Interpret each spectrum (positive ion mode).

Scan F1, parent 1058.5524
113.0600  100 <C6H9O2+>
97.0652  59 <C6H9O+>
475.2691  32 <C27H39O7+>
95.0496  22 <C6H7O+>
225.1120  17 <C12H17O4+>
331.1901  13 <C20H27O4+>
131.0704  10 <C6H11O3+>
275.1125  10 <C12H19O7+>
145.0860  9 <C7H13O3+>
145.0494  5 <C6H9O4+>
85.0289  5 <C4H5O2+>
115.0757  3
What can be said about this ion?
Likely formula C52H80O21 ([M+NH4]+, ion C52H84NO21+). Class: Organooxygen compounds. RT 6.6 min.
Candidates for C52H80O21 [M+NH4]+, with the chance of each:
- 0.19 COC1CC(OC2CC3=CCC4C(=O)C(c5ccoc5C)CCC4C3(C)CC2O)OC(C)C1OC1CC(O)C(OC2CC(O)C(OC3CC(OC)C(OC4OC(CO)C(O)C(O)C4O)C(C)O3)C(C)O2)C(C)O1 (in silico)
- 0.81 something else

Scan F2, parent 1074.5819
113.0600  100 <C6H9O2+>
97.0652  75 <C6H9O+>
95.0496  31 <C6H7O+>
145.0859  26 <C7H13O3+>
225.1120  14 <C12H17O4+>
333.2055  13 <C20H29O4+>
477.2831  9 <C27H41O7+>
275.1125  8 <C12H19O7+>
145.0497  5 <C6H9O4+>
85.0289  5 <C4H5O2+>
79.0547  4 <C6H7+>
131.0704  4
114.0631  4
115.0755  3
What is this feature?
Likely formula C53H84O21 ([M+NH4]+, ion C53H88NO21+). Class: Organooxygen compounds. RT 6.8 min.

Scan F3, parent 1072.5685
113.0599  100 <C6H9O2+>
97.0652  53 <C6H9O+>
475.2689  35 <C27H39O7+>
95.0496  27 <C6H7O+>
605.3320  27 <C33H49O10+>
145.0858  25 <C7H13O3+>
331.1901  24 <C20H27O4+>
313.1795  8 <C20H25O3+>
749.4094  6 <C40H61O13+>
85.0289  4
131.0708  4
79.0548  3
239.0916  3
145.0494  3
Identity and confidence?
Likely formula C53H82O21 ([M+NH4]+, ion C53H86NO21+). Class: Organooxygen compounds. RT 6.8 min.

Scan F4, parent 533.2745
533.2733  100 <precursor>
95.0496  63 <C6H7O+>
159.1168  58 <C12H15+>
95.0859  56 <C7H11+>
121.1014  55 <C9H13+>
203.1432  53 <C14H19O+>
161.1323  52 <C12H17+>
285.2204  49 <C20H29O+>
147.1171  48 <C11H15+>
107.0859  46 <C8H11+>
119.0857  45 <C9H11+>
81.0704  42 <C6H9+>
133.1013  41 <C10H13+>
173.1324  38 <C13H17+>
145.1011  37 <C11H13+>
93.0703  34 <C7H9+>
135.1169  32 <C10H15+>
187.1479  31 <C14H19+>
105.0702  31 <C8H9+>
515.2636  31 <C29H39O8+>
149.0959  31 <C10H13O+>
161.0962  29 <C11H13O+>
137.0959  29 <C9H13O+>
189.1633  29 <C14H21+>
109.1015  29 <C8H13+>
123.0805  28 <C8H11O+>
85.0289  28 <C4H5O2+>
171.1167  27 <C13H15+>
217.1585  26 <C15H21O+>
127.0389  26 <C6H7O3+>
131.0856  25 <C10H11+>
189.1274  25 <C13H17O+>
157.1011  24 <C12H13+>
185.1331  24 <C14H17+>
67.0550  24 <C5H7+>
69.0341  24 <C4H5O+>
Annotation?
Ion formula C29H41O9+; adduct and structure open. RT 6.7 min.

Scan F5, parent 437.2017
161.0809  100 <C7H13O4+>
111.0444  68 <C6H7O2+>
97.0652  53 <C6H9O+>
115.0756  46 <C6H11O2+>
145.0860  37 <C7H13O3+>
95.0496  34 <C6H7O+>
113.0600  31 <C6H9O2+>
129.0548  22 <C6H9O3+>
143.0703  15 <C7H11O3+>
89.0238  12 <C3H5O3+>
103.0394  12 <C4H7O3+>
69.0342  11 <C4H5O+>
85.0290  9 <C4H5O2+>
145.0496  6 <C6H9O4+>
71.0498  6 <C4H7O+>
61.0292  6 <C2H5O2+>
101.0601  5 <C5H9O2+>
127.0391  4 <C6H7O3+>
83.0496  4 <C5H7O+>
127.0754  4 <C7H11O2+>
59.0499  4
69.0705  3
87.0446  3
Identity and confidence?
Best ion formula, uncertain: C19H33O11+. RT 6.7 min.

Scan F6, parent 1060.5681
113.0600  100 <C6H9O2+>
145.0859  85 <C7H13O3+>
97.0652  74 <C6H9O+>
95.0496  58 <C6H7O+>
225.1121  27 <C12H17O4+>
275.1123  14 <C12H19O7+>
333.2059  13 <C20H29O4+>
131.0704  12 <C6H11O3+>
145.0495  10 <C6H9O4+>
163.0600  10 <C6H11O5+>
189.0755  7 <C8H13O5+>
257.1376  7 <C13H21O5+>
477.2829  6 <C27H41O7+>
161.0809  6 <C7H13O4+>
85.0289  6 <C4H5O2+>
207.1013  6 <C12H15O3+>
257.1025  5 <C12H17O6+>
111.0443  4 <C6H7O2+>
157.0497  4 <C7H9O4+>
79.0548  4 <C6H7+>
239.1274  4
115.0757  4
239.0913  4
315.1951  3
127.0758  3
Annotation?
Likely formula C52H82O21 ([M+NH4]+, ion C52H86NO21+). RT 6.7 min.

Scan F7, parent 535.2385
97.0652  100 <C6H9O+>
113.0600  69 <C6H9O2+>
131.0703  42 <C6H11O3+>
95.0496  27 <C6H7O+>
69.0342  12 <C4H5O+>
157.0496  8 <C7H9O4+>
145.0496  7 <C6H9O4+>
111.0443  6 <C6H7O2+>
163.0604  5 <C6H11O5+>
225.1119  5 <C12H17O4+>
275.1123  5 <C12H19O7+>
79.0548  5 <C6H7+>
147.0651  4 <C6H11O4+>
129.0549  4
85.0288  3
What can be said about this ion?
Best ion formula, uncertain: C24H39O13+. RT 6.5 min.

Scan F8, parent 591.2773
591.2772  100 <precursor>
289.0527  59 <C9H14NaO9+>
287.0371  53 <C9H12NaO9+>
327.2291  44 <C20H32NaO2+>
547.2875  32 <C28H44NaO9+>
325.2134  18 <C20H30NaO2+>
343.2242  17 <C20H32NaO3+>
243.0472  8 <C8H12NaO7+>
573.2656  7 <C29H42NaO10+>
505.2770  6 <C26H42NaO8+>
245.0630  5 <C8H14NaO7+>
529.2772  3 <C28H42NaO8+>
What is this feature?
Likely formula C29H44O11 ([M+Na]+, ion C29H44NaO11+). RT 6.7 min.

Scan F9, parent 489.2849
113.0599  100 <C6H9O2+>
145.0859  85 <C7H13O3+>
489.2852  83 <precursor>
327.1951  55 <C21H27O3+>
345.2057  46 <C21H29O4+>
69.0342  46 <C4H5O+>
229.1586  36 <C16H21O+>
309.1841  27 <C21H25O2+>
95.0495  23 <C6H7O+>
247.1689  15 <C16H23O2+>
211.1479  14 <C16H19+>
297.1845  12 <C20H25O2+>
127.0756  11 <C7H11O2+>
59.0499  9 <C3H7O+>
247.1331  6 <C15H19O3+>
219.1022  6 <C13H15O3+>
81.0705  6 <C6H9+>
315.1951  6 <C20H27O3+>
87.0445  6 <C4H7O2+>
395.2225  6 <C25H31O4+>
221.1167  6 <C13H17O3+>
85.0654  5 <C5H9O+>
357.2072  4 <C22H29O4+>
73.0656  4
341.2099  4
279.1744  3
67.0553  3
Identity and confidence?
Ion formula C28H41O7+; adduct and structure open. RT 6.6 min.

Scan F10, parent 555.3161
139.1117  100 <C9H15O+>
81.0705  81 <C6H9+>
95.0859  71 <C7H11+>
163.1481  69 <C12H19+>
109.1015  52 <C8H13+>
107.0859  47 <C8H11+>
121.1014  47 <C9H13+>
69.0705  45 <C5H9+>
215.1793  39 <C16H23+>
147.1168  38 <C11H15+>
289.2520  35 <C20H33O+>
119.0858  34 <C9H11+>
161.1324  29 <C12H17+>
271.2414  28 <C20H31+>
203.1795  26 <C15H23+>
123.1170  26 <C9H15+>
135.1170  24 <C10H15+>
149.1326  23 <C11H17+>
105.0701  21 <C8H9+>
165.1272  18 <C11H17O+>
221.1907  18 <C15H25O+>
201.1634  17 <C15H21+>
159.1166  17 <C12H15+>
133.1010  16 <C10H13+>
113.0963  16 <C7H13O+>
175.1482  15 <C13H19+>
93.0705  15 <C7H9+>
145.1018  13 <C11H13+>
177.1641  13 <C13H21+>
83.0861  13 <C6H11+>
173.1330  12 <C13H17+>
99.0813  10 <C6H11O+>
125.0965  10 <C8H13O+>
127.0396  10 <C6H7O3+>
97.1020  10 <C7H13+>
85.0293  10 <C4H5O2+>
Identity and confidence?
Ion formula C29H47O10+; adduct and structure open. Class: Prenol lipids. RT 6.6 min.

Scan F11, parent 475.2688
475.2689  100 <precursor>
313.1795  33 <C20H25O3+>
113.0599  31 <C6H9O2+>
145.0859  19 <C7H13O3+>
69.0342  19 <C4H5O+>
295.1690  15 <C20H23O2+>
95.0496  8 <C6H7O+>
145.1010  6 <C11H13+>
331.1897  4 <C20H27O4+>
59.0499  4 <C3H7O+>
127.0755  4 <C7H11O2+>
277.1587  3
457.2585  3 <C27H37O6+>
87.0445  3 <C4H7O2+>
253.1583  2 <C18H21O+>
235.1480  2 <C18H19+>
205.0861  2 <C12H13O3+>
429.2641  2 <C26H37O5+>
267.1742  2 <C19H23O+>
249.1639  2 <C19H21+>
101.0602  1 <C5H9O2+>
85.0653  1 <C5H9O+>
67.0549  1
157.1017  1
131.0855  1
Identity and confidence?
Ion formula C27H39O7+; adduct and structure open. RT 6.6 min.

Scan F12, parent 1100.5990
113.0599  100 <C6H9O2+>
97.0652  70 <C6H9O+>
145.0859  47 <C7H13O3+>
95.0496  35 <C6H7O+>
345.2060  20 <C21H29O4+>
225.1120  15 <C12H17O4+>
275.1125  12 <C12H19O7+>
327.1952  12 <C21H27O3+>
229.1586  11 <C16H21O+>
247.1690  9 <C16H23O2+>
309.1844  8 <C21H25O2+>
145.0495  5 <C6H9O4+>
79.0549  5 <C6H7+>
85.0289  5 <C4H5O2+>
115.0756  4 <C6H11O2+>
161.0808  4 <C7H13O4+>
What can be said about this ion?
Likely formula C55H86O21 ([M+NH4]+, ion C55H90NO21+). RT 6.6 min.
Candidates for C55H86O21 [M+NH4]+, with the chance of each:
- 0.16 COC1CC(OC2CC3=CCC4C(=O)C(C)(c5ccoc5C)CCC4C3(C)CC2O)OC(C)C1OC1CC(OC)C(OC2CC(OC)C(OC3CC(OC)C(OC4OC(CO)C(O)C(O)C4O)C(C)O3)C(C)O2)C(C)O1 (in silico)
- 0.12 COC1=C(OC2CC(OC)C(OC3CC(OC)C(OC4OC(C)C(OC5OC(CO)C(O)C(O)C5O)C(OC)C4O)C(C)O3)C(C)O2)C(C)OC(C2CCC3(C)C(=CCC4C3CCC3(C)C5C6COC5(C)OC43O6)C2)C1
- 0.72 something else

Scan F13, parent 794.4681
145.0859  100 <C7H13O3+>
113.0600  81 <C6H9O2+>
95.0496  57 <C6H7O+>
97.0652  50 <C6H9O+>
345.2057  34 <C21H29O4+>
69.0342  26 <C4H5O+>
327.1947  21 <C21H27O3+>
309.1844  20 <C21H25O2+>
247.1689  18 <C16H23O2+>
229.1588  14 <C16H21O+>
127.0755  5 <C7H11O2+>
163.0751  5 <C10H11O2+>
162.1129  4
67.0550  3
Best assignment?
Likely formula C42H64O13 ([M+NH4]+, ion C42H68NO13+). RT 6.6 min.

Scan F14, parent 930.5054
113.0600  100 <C6H9O2+>
97.0652  57 <C6H9O+>
333.2058  45 <C20H29O4+>
95.0496  34 <C6H7O+>
145.0859  28 <C7H13O3+>
315.1951  13 <C20H27O3+>
69.0342  9 <C4H5O+>
131.0704  6 <C6H11O3+>
225.1118  6 <C12H17O4+>
477.2839  5 <C27H41O7+>
275.1132  5 <C12H19O7+>
145.0495  4 <C6H9O4+>
67.0549  4 <C5H7+>
239.0911  3
115.0756  3
Which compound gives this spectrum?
Likely formula C46H72O18 ([M+NH4]+, ion C46H76NO18+). RT 6.5 min.

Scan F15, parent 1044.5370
97.0652  100 <C6H9O+>
113.0600  86 <C6H9O2+>
131.0704  29 <C6H11O3+>
95.0496  29 <C6H7O+>
475.2694  21 <C27H39O7+>
225.1118  20 <C12H17O4+>
275.1121  14 <C12H19O7+>
145.0493  8 <C6H9O4+>
79.0548  7 <C6H7+>
331.1913  7 <C20H27O4+>
147.0653  6 <C6H11O4+>
163.0607  6 <C6H11O5+>
243.1228  6 <C12H19O5+>
129.0548  5 <C6H9O3+>
189.0755  5 <C8H13O5+>
145.0860  5 <C7H13O3+>
257.1013  5 <C12H17O6+>
85.0289  4
207.1026  4
181.0860  3
157.0496  3
Annotation?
Likely formula C51H78O21 ([M+NH4]+, ion C51H82NO21+). Class: Organooxygen compounds. RT 6.5 min.
Candidates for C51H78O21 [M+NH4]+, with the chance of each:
- 0.08 COC1CC(OC2CC3=CCC4C(=O)C(c5ccoc5C)CCC4C3(C)CC2O)OC(C)C1OC1CC(O)C(OC2CC(O)C(OC3CC(O)C(OC4OC(CO)C(O)C(O)C4O)C(C)O3)C(C)O2)C(C)O1 (in silico)
- 0.05 COC1CC(OC2C(O)CC(OC3C(O)CC(OC4C(O)CC(OC5CC6=CCC7C(=O)C(c8ccoc8C)CCC7C6(C)CC5O)OC4C)OC3C)OC2C)OC(C)C1OC1OC(CO)C(O)C(O)C1O (in silico)
- 0.87 something else

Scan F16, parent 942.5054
113.0599  100 <C6H9O2+>
97.0653  43 <C6H9O+>
475.2691  41 <C27H39O7+>
145.0858  36 <C7H13O3+>
95.0495  28 <C6H7O+>
69.0341  17 <C4H5O+>
331.1903  13 <C20H27O4+>
619.3433  9
275.1114  5 <C12H19O7+>
85.0289  5 <C4H5O2+>
745.9411  5
82.8783  4
347.9958  4
67.0547  3
340.0323  3
Annotation?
Likely formula C47H72O18 ([M+NH4]+, ion C47H76NO18+). RT 6.7 min.

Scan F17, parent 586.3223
285.2212  100 <C20H29O+>
161.1325  67 <C12H17+>
135.1169  66 <C10H15+>
119.0857  65 <C9H11+>
159.1168  53 <C12H15+>
147.1169  46 <C11H15+>
121.1014  46 <C9H13+>
95.0496  45 <C6H7O+>
267.2107  42 <C20H27+>
107.0858  35 <C8H11+>
95.0860  34 <C7H11+>
81.0705  32 <C6H9+>
105.0703  31 <C8H9+>
133.1012  30 <C10H13+>
173.1325  30 <C13H17+>
109.1015  29 <C8H13+>
257.2260  27 <C19H29+>
145.1012  26 <C11H13+>
149.1325  25 <C11H17+>
211.1480  24 <C16H19+>
201.1637  23 <C15H21+>
187.1481  22 <C14H19+>
93.0703  21 <C7H9+>
113.0599  21 <C6H9O2+>
217.1589  21 <C15H21O+>
175.1480  20 <C13H19+>
163.1118  20 <C11H15O+>
227.1788  20 <C17H23+>
139.1116  19 <C9H15O+>
229.1583  19 <C16H21O+>
97.0652  16 <C6H9O+>
215.1788  16 <C16H23+>
69.0706  15 <C5H9+>
171.1166  15 <C13H15+>
189.1637  14 <C14H21+>
135.0805  14 <C9H11O+>
What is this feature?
Best ion formula, uncertain: C29H48NO11+. RT 6.7 min.

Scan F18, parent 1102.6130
113.0600  100 <C6H9O2+>
97.0652  66 <C6H9O+>
145.0860  58 <C7H13O3+>
95.0496  41 <C6H7O+>
347.2210  27 <C21H31O4+>
329.2105  15 <C21H29O3+>
345.2058  11 <C21H29O4+>
114.0634  11
275.1122  9 <C12H19O7+>
229.1587  8 <C16H21O+>
225.1122  8 <C12H17O4+>
346.2090  8
327.1955  6 <C21H27O3+>
146.0893  6
98.0686  6
247.1692  6 <C16H23O2+>
328.1982  6 <C13H30NO8+>
85.0289  5 <C4H5O2+>
311.2012  5 <C21H27O2+>
115.0755  5 <C6H11O2+>
207.1013  5 <C12H15O3+>
96.0529  4
309.1852  4 <C21H25O2+>
79.0548  3
230.1617  3
145.0495  3
181.0856  3
257.1014  3
310.1879  3
What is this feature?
Likely formula C55H88O21 ([M+NH4]+, ion C55H92NO21+). RT 6.6 min.
Candidates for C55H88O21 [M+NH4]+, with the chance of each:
- 0.12 COC1CC(OC2CCC3(C)C(=CCC45OC(C)C6CCC(=O)C6(C)C(CC43)O5)C2)OC(C)C1OC1CC(OC)C(OC2CC(OC)C(OC3CC(OC)C(OC4OC(CO)C(O)C(O)C4O)C(C)O3)C(C)O2)C(C)O1
- 0.88 something else

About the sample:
Sample origin: Pachypodium succulentum
MS platform: Orbitrap Fusion
Study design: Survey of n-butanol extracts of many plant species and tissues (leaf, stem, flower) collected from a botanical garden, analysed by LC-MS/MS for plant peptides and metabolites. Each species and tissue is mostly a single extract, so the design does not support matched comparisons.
Material: leaf
Setting: botanical garden, adult live plants
Dataset: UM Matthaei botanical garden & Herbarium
Keywords: Plant peptides
